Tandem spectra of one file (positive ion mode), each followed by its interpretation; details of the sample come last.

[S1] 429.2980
m/z 81.070 intensiteit 73 C6H9+; m/z 93.070 intensiteit 56 C7H9+; m/z 95.086 intensiteit 100 C7H11+; m/z 107.085 intensiteit 73 C8H11+; m/z 109.101 intensiteit 58 C8H13+; m/z 119.085 intensiteit 55 C9H11+; m/z 121.101 intensiteit 58; m/z 123.080 intensiteit 40 C8H11O+; m/z 133.101 intensiteit 67; m/z 145.101 intensiteit 54 C11H13+; m/z 147.117 intensiteit 58 C11H15+; m/z 157.101 intensiteit 40 C12H13+; m/z 159.117 intensiteit 70 C12H15+; m/z 161.132 intensiteit 44 C12H17+; m/z 229.159 intensiteit 41 C16H21O+; m/z 357.271 intensiteit 76; m/z 393.278 intensiteit 52 C27H37O2+; m/z 411.290 intensiteit 73 C27H39O3+
Call: Ion formula C27H41O4+; adduct and structure open. Eluted at 3.6 min.

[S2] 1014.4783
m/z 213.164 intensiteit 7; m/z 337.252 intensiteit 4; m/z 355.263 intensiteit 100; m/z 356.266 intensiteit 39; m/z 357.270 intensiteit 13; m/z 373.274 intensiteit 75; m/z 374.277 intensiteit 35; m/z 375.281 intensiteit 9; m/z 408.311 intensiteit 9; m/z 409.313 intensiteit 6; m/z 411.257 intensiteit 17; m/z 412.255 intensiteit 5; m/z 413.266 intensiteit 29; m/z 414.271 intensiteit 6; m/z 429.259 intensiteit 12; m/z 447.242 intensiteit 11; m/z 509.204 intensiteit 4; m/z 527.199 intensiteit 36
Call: Not annotated. Eluted at 3.6 min.

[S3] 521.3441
m/z 81.070 intensiteit 43 C6H9+; m/z 95.086 intensiteit 67 C7H11+; m/z 105.070 intensiteit 44 C8H9+; m/z 107.085 intensiteit 48 C8H11+; m/z 109.101 intensiteit 43 C8H13+; m/z 119.086 intensiteit 69 C9H11+; m/z 121.101 intensiteit 53; m/z 133.101 intensiteit 62; m/z 145.101 intensiteit 60 C11H13+; m/z 147.117 intensiteit 53 C11H15+; m/z 159.117 intensiteit 74 C12H15+; m/z 161.133 intensiteit 43 C12H17+; m/z 173.132 intensiteit 89 C13H17+; m/z 175.148 intensiteit 100 C13H19+; m/z 187.148 intensiteit 59 C14H19+; m/z 201.164 intensiteit 43 C15H21+; m/z 221.153 intensiteit 39 C14H21O2+; m/z 411.289 intensiteit 40 C27H39O3+
Call: C30H49O7+; most likely C30H48O7 as [M+H]+. No structure assigned. Eluted at 3.7 min.

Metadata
Organism: Mus musculus
Mass spectrometer: Q Exactive
Preparation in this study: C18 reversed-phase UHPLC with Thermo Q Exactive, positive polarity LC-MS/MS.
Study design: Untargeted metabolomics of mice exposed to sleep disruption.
Strain: C57BL/6N
Treatment: sleep disruption (group not specified)
Method: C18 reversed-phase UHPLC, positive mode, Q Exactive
Data set: ONR MouseStudy
Keywords: Sleep disruption
Repository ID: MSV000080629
